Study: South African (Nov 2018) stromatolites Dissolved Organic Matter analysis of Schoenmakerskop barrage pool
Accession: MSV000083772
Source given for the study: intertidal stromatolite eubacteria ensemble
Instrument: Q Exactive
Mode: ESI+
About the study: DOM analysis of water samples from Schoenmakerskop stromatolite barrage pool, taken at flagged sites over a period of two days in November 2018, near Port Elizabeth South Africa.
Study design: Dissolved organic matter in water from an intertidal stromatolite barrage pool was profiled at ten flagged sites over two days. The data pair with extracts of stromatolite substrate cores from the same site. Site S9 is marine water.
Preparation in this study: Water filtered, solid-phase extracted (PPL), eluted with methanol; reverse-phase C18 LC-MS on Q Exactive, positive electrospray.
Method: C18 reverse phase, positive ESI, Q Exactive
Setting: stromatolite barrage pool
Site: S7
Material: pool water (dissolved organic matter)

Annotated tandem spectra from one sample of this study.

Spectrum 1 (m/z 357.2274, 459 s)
79.0545  20 C6H7+ | 81.0701  100 C6H9+ | 85.0649  68 C5H9O+ | 91.0543  16 C7H7+ | 93.0700  30 C7H9+ | 95.0856  59 C7H11+ | 99.0805  80 C6H11O+ | 101.0598  35 C5H9O2+ | 105.0699  33 C8H9+ | 107.0855  30 C8H11+ | 109.1012  20 C8H13+ | 115.0754  14 C6H11O2+ | 117.0699  14 C9H9+ | 119.0856  44 C9H11+ | 121.1012  38 | 123.0805  21 | 131.0856  27 C10H11+ | 133.1012  28 | 135.0804  14 | 135.1168  33 C10H15+ | 145.1012  34 | 147.1169  15 C11H15+ | 149.0962  14 C10H13O+ | 151.0754  15 C9H11O2+ | 159.1169  23 C12H15+ | 161.1326  17 C12H17+ | 165.0910  17 C10H13O2+ | 175.1482  17 C13H19+ | 201.1637  75 | 219.1744  16 C15H23O+ | 229.1590  28 C16H21O+ | 237.1849  22 C15H25O2+ | 247.1694  23 C16H23O2+ | 279.1956  35 C17H27O3+ loss of C2H6O3 | 297.2067  40 C17H29O4+ loss of C2H4O2 | 339.2182  23
Result: Composition C19H33O6+; not identified further.

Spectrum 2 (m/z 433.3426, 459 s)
79.0545  7 C6H7+ | 81.0701  7 C6H9+ | 84.0809  5 C5H10N+ | 85.0649  5 C5H9O+ | 88.0758  10 C4H10NO+ | 91.0542  4 C7H7+ | 93.0699  7 C7H9+ | 95.0491  5 C6H7O+ | 95.0855  11 C7H11+ | 105.0699  7 C8H9+ | 107.0855  28 C8H11+ | 109.0648  7 C7H9O+ | 109.1012  10 C8H13+ | 111.0804  6 C7H11O+ | 112.0757  10 C6H10NO+ | 114.0914  36 C6H12NO+ | 119.0855  9 C9H11+ | 121.1012  9 | 123.0805  5 | 130.0863  15 C6H12NO2+ | 131.0856  5 C10H11+ | 133.1012  7 | 135.0806  4 | 135.1166  4 C10H15+ | 145.1012  11 | 147.1128  100 C6H15N2O2+ | 149.0961  5 C10H13O+ | 159.1165  11 C12H15+ | 161.1326  5 C12H17+ | 163.1118  5 C11H15O+ | 173.1324  5 C13H17+ | 197.1647  10 C11H21N2O+ | 201.1637  7 C15H21+ | 215.1756  79 C11H23N2O2+ | 365.2800  31 C21H37N2O3+ loss of C5H8 | 433.3433  54 C26H45N2O3+ precursor
Result: Composition C26H45N2O3+; not identified further. Another ion of the same compound would help confirm this.

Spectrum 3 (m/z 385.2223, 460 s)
79.0545  28 C6H7+ | 81.0701  97 C6H9+ | 83.0493  24 C5H7O+ | 85.0649  46 C5H9O+ | 93.0699  54 C7H9+ | 95.0491  40 C6H7O+ | 95.0856  100 C7H11+ | 97.0648  27 C6H9O+ | 99.0441  30 C5H7O2+ | 99.0804  48 C6H11O+ | 105.0699  41 C8H9+ | 107.0856  67 C8H11+ | 109.0648  38 C7H9O+ | 109.1012  52 C8H13+ | 119.0856  64 C9H11+ | 121.1012  66 | 123.0804  32 | 125.0961  35 C8H13O+ | 131.0856  42 C10H11+ | 133.1011  49 | 135.0805  35 | 135.1168  39 C10H15+ | 137.0961  28 C9H13O+ | 145.1011  43 | 147.0806  27 C10H11O+ | 147.1169  31 C11H15+ | 149.0961  43 C10H13O+ | 151.0755  30 C9H11O2+ | 159.0806  24 C11H11O+ | 159.1171  39 C12H15+ | 161.0961  32 C11H13O+ | 161.1328  24 C12H17+ | 163.1119  29 C11H15O+ | 165.0912  29 C10H13O2+ | 171.1168  25 C13H15+ | 201.1635  39 C15H21+
Result: Composition C20H33O7+; not identified further.

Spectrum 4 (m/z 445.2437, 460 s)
79.0545  22 C6H7+ | 81.0701  75 C6H9+ | 85.0649  39 C5H9O+ | 93.0699  35 C7H9+ | 95.0492  20 C6H7O+ | 95.0856  100 C7H11+ | 97.0648  19 C6H9O+ | 99.0805  51 C6H11O+ | 105.0700  29 C8H9+ | 107.0855  40 C8H11+ | 109.0648  23 C7H9O+ | 109.1013  28 C8H13+ | 119.0856  39 C9H11+ | 121.1012  54 | 123.0805  24 | 131.0856  30 C10H11+ | 133.1012  34 | 135.1168  30 C10H15+ | 145.1012  42 | 147.0802  20 C10H11O+ | 147.1167  22 C11H15+ | 149.0962  24 C10H13O+ | 151.0755  28 C9H11O2+ | 159.1170  26 C12H15+ | 161.0963  19 C11H13O+ | 161.1324  21 C12H17+ | 163.1118  31 C11H15O+ | 165.0911  25 C10H13O2+ | 173.1326  22 C13H17+ | 175.1481  22 C13H19+ | 201.1635  62 C15H21+ | 229.1589  24 C16H21O+ | 237.1846  25 C15H25O2+ | 247.1695  32 C16H23O2+ | 270.1936  26 | 325.2015  55 C18H29O5+
Result: C22H37O9+; most likely C22H36O9 as [M+H]+. No structure assigned.

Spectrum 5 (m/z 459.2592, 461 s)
81.0701  100 C6H9+ | 83.0493  45 C5H7O+ | 85.0649  38 C5H9O+ | 93.0700  66 C7H9+ | 95.0491  63 C6H7O+ | 95.0855  74 C7H11+ | 97.0649  35 C6H9O+ | 99.0442  37 C5H7O2+ | 99.0805  62 C6H11O+ | 105.0699  53 C8H9+ | 107.0856  77 C8H11+ | 109.0649  57 C7H9O+ | 109.1012  65 C8H13+ | 111.0804  33 C7H11O+ | 119.0855  75 C9H11+ | 121.1012  80 | 123.0803  47 | 125.0959  41 C8H13O+ | 131.0856  40 C10H11+ | 133.1012  58 | 135.0805  48 | 135.1168  35 C10H15+ | 145.1013  65 | 147.0803  33 C10H11O+ | 147.1169  38 C11H15+ | 149.0961  49 C10H13O+ | 151.0755  42 C9H11O2+ | 157.1014  36 C12H13+ | 159.1169  60 C12H15+ | 161.0964  50 C11H13O+ | 163.1120  43 C11H15O+ | 171.1168  36 C13H15+ | 173.0961  34 C12H13O+ | 175.1119  38 C12H15O+ | 187.1116  33 C13H15O+ | 201.1639  37 C15H21+
Result: Ion formula probably C23H39O9+.

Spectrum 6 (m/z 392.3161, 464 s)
79.0544  4 C6H7+ | 81.0701  17 C6H9+ | 86.0602  6 C4H8NO+ | 87.0442  13 C4H7O2+ | 91.0543  4 C7H7+ | 93.0699  12 C7H9+ | 95.0856  31 C7H11+ | 97.1012  2 C7H13+ | 104.0706  60 C4H10NO2+ | 105.0699  23 C8H9+ | 107.0855  23 C8H11+ | 109.1012  28 C8H13+ | 116.0706  6 | 119.0856  19 C9H11+ | 121.1012  11 | 123.1168  12 C9H15+ | 133.1012  18 | 135.1168  4 C10H15+ | 145.1011  2 | 147.1168  41 C11H15+ | 149.1326  3 C11H17+ | 161.1325  11 C12H17+ | 170.1176  3 | 172.1332  75 | 175.1481  4 C13H19+ | 203.1795  12 C15H23+ | 374.3057  9 | 392.3162  100 C24H42NO3+ precursor
Result: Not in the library, but it fragments like a known compound (CC(NCCCC(=O)O)C1CCC2C3CCC4CC(O)CCC4(C)C3CCC12C) offset by -14.0157 = -CH2. Formula C24H41NO3, [M+H]+. Treat the relationship as a lead only.

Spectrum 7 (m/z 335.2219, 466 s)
81.0700  34 C6H9+ | 93.0699  43 C7H9+ | 95.0855  45 C7H11+ | 99.0440  35 | 105.0699  34 C8H9+ | 107.0855  58 C8H11+ | 109.0648  36 C7H9O+ | 109.1012  61 | 119.0855  47 C9H11+ | 121.1011  39 | 123.0803  33 | 125.0960  26 C8H13O+ | 133.1011  45 | 135.0804  28 | 145.1012  39 | 147.0804  30 C10H11O+ | 147.1168  45 C11H15+ | 149.0961  38 C10H13O+ | 151.0754  28 C9H11O2+ | 157.1012  27 C12H13+ | 159.1168  47 C12H15+ | 161.0960  29 C11H13O+ | 161.1325  26 C12H17+ | 171.1167  36 C13H15+ | 173.1324  33 C13H17+ | 185.1324  25 C14H17+ | 189.1273  37 C13H17O+ | 207.1376  25 C13H19O2+ | 257.1900  28 C18H25O+ loss of C2H6O3 | 269.1899  44 | 271.2056  29 C19H27O+ loss of CH2O2 + H2O | 275.2003  100 C18H27O2+ loss of C2H4O2 | 299.2005  67 C20H27O2+ loss of 2 H2O | 317.1745  41 | 317.2115  54 C20H29O3+ loss of H2O | 335.2215  64 C20H31O4+ precursor
Result: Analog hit: Dihydroartemisinin | CC1CCC2C(C)C(O)OC3OC4(C)CCC1C32OO4 | [M+H-H2O]+ | delta +68.0626 | +C5H8. That gives C20H31O4+. The scaffold is a hypothesis.

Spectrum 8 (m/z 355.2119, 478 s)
81.0701  17 C6H9+ | 93.0700  18 C7H9+ | 95.0492  25 C6H7O+ | 97.0649  19 C6H9O+ | 99.0441  20 C5H7O2+ | 101.0598  17 C5H9O2+ | 105.0700  18 C8H9+ | 107.0856  38 C8H11+ | 109.1013  100 C8H13+ | 113.0597  20 C6H9O2+ | 115.0754  77 C6H11O2+ | 119.0856  26 C9H11+ | 121.1012  59 | 133.1012  17 | 143.0704  77 C7H11O3+ | 145.1012  26 | 147.1169  42 C11H15+ | 149.0962  26 C10H13O+ | 163.1119  31 C11H15O+ | 175.1118  15 C12H15O+ | 181.1223  21 C11H17O2+ | 191.1067  26 C12H15O2+ | 215.1434  16 | 229.1590  26 C16H21O+ | 233.1538  27 C15H21O2+ | 247.1695  24 C16H23O2+ | 257.1538  38 C17H21O2+ loss of C2H10O4 | 259.1695  18 C17H23O2+ loss of C2H8O4 | 261.1850  16 C17H25O2+ loss of C2H6O4 | 269.1539  15 C18H21O2+ loss of CH10O4 | 275.1643  77 C17H23O3+ loss of C2H8O3 | 287.1644  24 C18H23O3+ loss of CH8O3 | 289.1801  24 C18H25O3+ loss of CH6O3 | 293.1750  19 C17H25O4+ loss of C2H6O2 | 307.1906  18 C18H27O4+ loss of CH4O2 | 325.2013  90 C18H29O5+ loss of CH2O
Result: Composition C19H31O6+; not identified further.

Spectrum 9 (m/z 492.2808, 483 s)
81.0701  82 C6H9+ | 93.0699  34 C7H9+ | 95.0856  44 C7H11+ | 99.0805  95 C6H11O+ | 101.0597  43 C5H9O2+ | 105.0699  42 C8H9+ | 107.0856  27 C8H11+ | 109.1013  27 C8H13+ | 117.0699  27 C9H9+ | 119.0855  34 C9H11+ | 121.1011  26 | 123.0805  37 | 131.0856  34 C10H11+ | 133.1012  32 | 135.1169  28 C10H15+ | 143.0857  25 C11H11+ | 145.1012  36 | 147.0803  25 C10H11O+ | 151.0756  25 C9H11O2+ | 157.1013  33 C12H13+ | 159.1169  64 C12H15+ | 165.0912  28 C10H13O2+ | 173.1326  31 C13H17+ | 175.1480  26 C13H19+ | 185.1322  27 C14H17+ | 187.1116  35 C13H15O+ | 199.1481  100 C15H19+ | 203.1404  29 | 217.1589  50 C15H21O+ | 227.1432  48 C16H19O+ | 245.1537  97 C16H21O2+ | 259.1691  36 C17H23O2+ | 277.1799  50 | 295.1912  40 C17H27O4+ | 337.2020  29 | 355.2121  66 C19H31O6+
Result: C23H42NO10+; most likely C23H38O10 as [M+NH4]+. No structure assigned.

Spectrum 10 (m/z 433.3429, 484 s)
79.0544  7 C6H7+ | 81.0701  13 C6H9+ | 85.0649  7 C5H9O+ | 93.0700  12 C7H9+ | 95.0491  8 C6H7O+ | 95.0855  13 C7H11+ | 97.0648  7 C6H9O+ | 105.0699  8 C8H9+ | 107.0855  19 C8H11+ | 109.0648  9 C7H9O+ | 109.1013  11 C8H13+ | 114.0914  69 C6H12NO+ | 119.0855  11 C9H11+ | 121.1012  21 | 123.0805  8 | 125.0597  13 C7H9O2+ | 125.0961  7 C8H13O+ | 131.1179  91 C6H15N2O+ | 133.1012  12 | 135.0804  14 | 137.0960  6 C9H13O+ | 145.1012  8 | 147.1169  7 C11H15+ | 149.0961  7 C10H13O+ | 151.0755  7 C9H11O2+ | 153.0910  17 C9H13O2+ | 159.1169  6 C12H15+ | 161.0961  9 C11H13O+ | 163.1119  6 C11H15O+ | 165.0912  7 C10H13O2+ | 175.1118  6 C12H15O+ | 179.1065  6 C11H15O2+ | 189.1638  7 C14H21+ | 199.1804  74 C11H23N2O+ | 217.1586  7 C15H21O+ | 433.3435  100 C26H45N2O3+ precursor
Result: Composition C26H45N2O3+; not identified further. Another ion of the same compound would help confirm this.

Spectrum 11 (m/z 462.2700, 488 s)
79.0544  10 C6H7+ | 81.0701  45 C6H9+ | 85.0285  9 C4H5O2+ | 85.0649  25 C5H9O+ | 91.0543  7 C7H7+ | 93.0699  13 C7H9+ | 95.0856  71 C7H11+ | 99.0805  39 C6H11O+ | 105.0699  11 C8H9+ | 107.0856  14 C8H11+ | 109.1012  8 C8H13+ | 119.0855  20 C9H11+ | 121.1012  27 | 131.0856  16 C10H11+ | 133.1012  13 | 135.1168  17 C10H15+ | 139.1117  8 C9H15O+ | 145.1012  16 | 147.0805  8 C10H11O+ | 147.1168  7 C11H15+ | 149.0961  9 C10H13O+ | 151.0754  11 C9H11O2+ | 159.1169  11 C12H15+ | 161.1326  10 C12H17+ | 165.0911  13 C10H13O2+ | 173.1325  7 C13H17+ | 175.1481  14 C13H19+ | 201.1637  50 C15H21+ | 211.1482  8 C16H19+ | 219.1744  15 C15H23O+ | 229.1589  17 C16H21O+ | 237.1850  22 C15H25O2+ | 247.1693  32 C16H23O2+ | 265.1798  11 C16H25O3+ | 307.1906  21 | 325.2011  100 C18H29O5+
Result: C22H40NO9+; most likely C22H36O9 as [M+NH4]+. No structure assigned.

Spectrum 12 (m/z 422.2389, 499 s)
81.0701  3 | 83.0493  100 C5H7O+ | 86.0965  4 | 87.0442  11 C4H7O2+ | 93.0699  3 | 95.0492  3 | 95.0856  3 | 97.0649  3 | 99.0442  2 | 101.0598  79 C5H9O2+ | 105.0547  6 C4H9O3+ | 105.0698  3 | 107.0856  4 | 109.0647  2 | 109.1012  4 C8H13+ | 119.0705  4 | 119.0855  3 | 121.1012  3 | 123.0803  2 | 133.1013  3 | 135.0805  2 | 136.0618  5 | 145.1012  3 | 147.1169  3 | 149.0962  2 | 169.0860  19 C9H13O3+ | 183.1017  15 C10H15O3+ | 187.0965  19 C9H15O4+ | 201.1119  8 C10H17O4+ | 205.1067  10 C9H17O5+ | 287.1489  5 C14H23O6+ | 305.1592  3 | 369.2053  2 | 387.1780  3 | 387.2165  3 | 405.1841  2
Result: C19H36NO9+; most likely C19H32O9 as [M+NH4]+. No structure assigned.

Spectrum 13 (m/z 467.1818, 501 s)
81.0701  12 C6H9+ | 83.0493  9 C5H7O+ | 85.0649  10 C5H9O+ | 86.0965  61 C5H12N+ | 93.0700  12 C7H9+ | 95.0492  11 C6H7O+ | 95.0857  15 C7H11+ | 99.0442  12 C5H7O2+ | 105.0698  10 C8H9+ | 107.0855  15 C8H11+ | 109.0649  12 C7H9O+ | 109.1011  13 C8H13+ | 114.0914  44 C6H12NO+ | 119.0856  11 C9H11+ | 121.1010  11 | 128.1069  41 C7H14NO+ | 133.1013  11 | 143.0855  13 C11H11+ | 145.1016  11 | 145.1336  100 C7H17N2O+ | 147.1169  10 C11H15+ | 149.0959  10 C10H13O+ | 159.1169  10 C12H15+ | 347.1389  26 C21H19N2O3+ | 349.1550  14 C21H21N2O3+ | 363.1705  11 C22H23N2O3+ | 375.1340  33 C22H19N2O4+ loss of C3H8O3 | 379.1652  23 C22H23N2O4+ loss of C3H4O3 | 389.1483  14 C23H21N2O4+ loss of C2H6O3 | 391.1653  27 C23H23N2O4+ loss of C2H4O3 | 407.1601  80 C23H23N2O5+ loss of C2H4O2 | 417.1444  40 C24H21N2O5+ loss of CH6O2 | 421.1754  58 C24H25N2O5+ loss of CH2O2 | 435.1546  30 C24H23N2O6+ loss of CH4O | 449.1695  29 C25H25N2O6+ loss of H2O | 467.1793  98 C25H27N2O7+ precursor
Result: Ion C25H27N2O7+; neutral C25H26N2O7, RDBE 14; structure open.

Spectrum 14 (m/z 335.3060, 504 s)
79.0544  4 | 81.0700  21 C6H9+ | 83.0857  3 | 85.0649  4 | 93.0699  9 C7H9+ | 95.0491  4 | 95.0855  22 C7H11+ | 97.0648  3 | 105.0699  4 C8H9+ | 107.0855  13 C8H11+ | 109.0648  4 C7H9O+ | 109.1012  22 C8H13+ | 114.0914  74 C6H12NO+ | 119.0855  5 C9H11+ | 121.1012  11 | 123.0804  4 | 123.1168  8 C9H15+ | 125.0960  3 | 131.1179  100 C6H15N2O+ | 133.1011  4 | 135.0804  4 | 135.1168  12 C10H15+ | 137.0961  3 | 145.1011  4 | 147.1169  3 | 149.0962  4 | 149.1325  12 C11H17+ | 151.1118  3 | 157.1013  3 | 159.1169  4 | 163.1118  3 | 299.2004  4 | 303.1592  3 | 317.1745  5 | 317.2114  5 | 335.3056  34 C21H39N2O+ precursor
Result: C21H39N2O+; most likely C21H38N2O as [M+H]+. No structure assigned. Class: Prenol lipids.

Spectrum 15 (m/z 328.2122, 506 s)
81.0701  7 C6H9+ | 83.0857  2 C6H11+ | 93.0699  3 C7H9+ | 95.0855  6 C7H11+ | 98.0600  2 C5H8NO+ | 107.0491  5 C7H7O+ | 107.0855  3 C8H11+ | 114.0551  14 C5H8NO2+ | 116.0706  100 C5H10NO2+ | 128.0706  2 | 137.1325  2 | 149.1325  6 C11H17+ | 156.0655  3 | 167.1431  2 C11H19O+ | 177.1274  6 C12H17O+ | 264.1959  3 C16H26NO2+ loss of CH2O2 + H2O | 282.2064  18 C16H28NO3+ loss of CH2O2 | 292.1908  6 | 310.2014  9 C17H28NO4+ loss of H2O | 328.2121  31 C17H30NO5+ precursor
Result: Level 3: related to the [M+H]+ ion of 3-hydroxyundecanoyl proline, CCCCCCCCC(O)CC(=O)N1CCCC1C(=O)O, with +CO (+27.9949 Da). So [M+H]+ of C17H29NO5. The link is tentative.

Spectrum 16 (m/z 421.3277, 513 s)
81.0701  8 C6H9+ | 83.0493  6 C5H7O+ | 83.0857  5 C6H11+ | 85.0649  7 C5H9O+ | 93.0699  7 C7H9+ | 95.0492  7 C6H7O+ | 95.0856  10 C7H11+ | 97.0650  5 C6H9O+ | 99.0441  7 C5H7O2+ | 105.0700  7 C8H9+ | 107.0856  10 C8H11+ | 109.0650  7 C7H9O+ | 109.1013  10 C8H13+ | 110.0601  8 C6H8NO+ | 119.0856  7 C9H11+ | 121.1012  9 | 123.0806  6 | 125.0961  7 C8H13O+ | 133.1012  6 | 135.0804  6 | 135.1167  6 C10H15+ | 145.1013  7 | 146.0813  13 C6H12NO3+ | 149.0963  6 C10H13O+ | 161.0963  5 C11H13O+ | 163.1091  7 | 164.0919  15 C6H14NO4+ | 181.1183  13 C6H17N2O4+ | 354.2642  19 C20H36NO4+ loss of CH9NO2 | 371.2903  10 C20H39N2O4+ loss of CH6O2 | 372.2748  7 C20H38NO5+ loss of CH7NO | 386.2896  13 C21H40NO5+ loss of H2O + NH3 | 389.3017  14 C20H41N2O5+ loss of CH4O | 403.3174  31 C21H43N2O5+ loss of H2O | 404.2997  9 C21H42NO6+ loss of NH3 | 421.3283  100 C21H45N2O6+ precursor
Result: C21H45N2O6+; most likely C21H44N2O6 as [M+H]+. No structure assigned.

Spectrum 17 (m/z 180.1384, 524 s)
79.0542  1 C6H7+ | 81.0700  1 C6H9+ loss of C5H9NO | 92.0577  1 | 93.0699  1 C7H9+ loss of C4H9NO | 94.0735  1 | 95.0492  1 C6H7O+ loss of C5H11N | 95.0856  1 C7H11+ loss of C4H7NO | 96.0525  1 | 97.9913  3 | 105.0700  1 C8H9+ loss of C3H9NO | 106.0733  1 | 107.0856  2 C8H11+ loss of C3H7NO | 108.0887  1 | 109.1011  1 C8H13+ loss of C3H5NO | 110.0319  1 | 110.0601  5 C6H8NO+ loss of C5H10 | 110.0682  1 | 116.0018  3 | 120.0891  1 | 121.0648  1 C8H9O+ loss of C3H9N | 121.1012  1 | 122.1044  2 | 123.0921  2 | 124.0758  16 C7H10NO+ loss of C4H8 | 124.0949  3 | 134.1047  3 | 136.0757  1 C8H10NO+ loss of C3H8 | 137.0836  12 C8H11NO+• | 138.0912  2 C8H12NO+ loss of C3H6 | 138.1002  1 | 139.1120  1 C9H15O+ loss of C2H3N | 147.1170  1 | 152.1159  3 | 162.0549  3 | 162.1003  2 | 180.1383  100 C11H18NO+ precursor
Result: Composition C11H18NO+; not identified further.

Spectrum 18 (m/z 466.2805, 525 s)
81.0701  6 C6H9+ | 84.0809  6 C5H10N+ | 85.0648  6 C5H9O+ | 88.0394  20 C3H6NO2+ | 93.0699  6 C7H9+ | 95.0492  5 C6H7O+ | 95.0855  7 C7H11+ | 97.0648  46 C6H9O+ | 99.0440  5 C5H7O2+ | 105.0699  5 C8H9+ | 107.0856  8 C8H11+ | 109.0648  6 C7H9O+ | 109.1011  7 C8H13+ | 111.0804  6 C7H11O+ | 119.0856  7 C9H11+ | 121.1011  6 | 123.0804  5 | 133.1012  5 | 135.0804  5 | 142.0862  5 C7H12NO2+ | 145.1012  6 | 149.0962  10 C10H13O+ | 159.1170  5 C12H15+ | 161.0963  5 C11H13O+ | 163.1117  5 C11H15O+ | 167.1066  7 C10H15O2+ | 184.0968  29 C9H14NO3+ | 202.1075  6 C9H16NO4+ | 209.1165  6 C12H17O3+ | 327.1956  12 | 370.2385  7 C23H32NO3+ loss of C2H8O4 | 388.2482  7 C23H34NO4+ loss of C2H6O3 | 430.2581  15 C25H36NO5+ loss of 2 H2O | 431.1957  6 | 448.2693  64 C25H38NO6+ loss of H2O | 466.2800  100 C25H40NO7+ precursor
Result: Composition C25H40NO7+; not identified further.
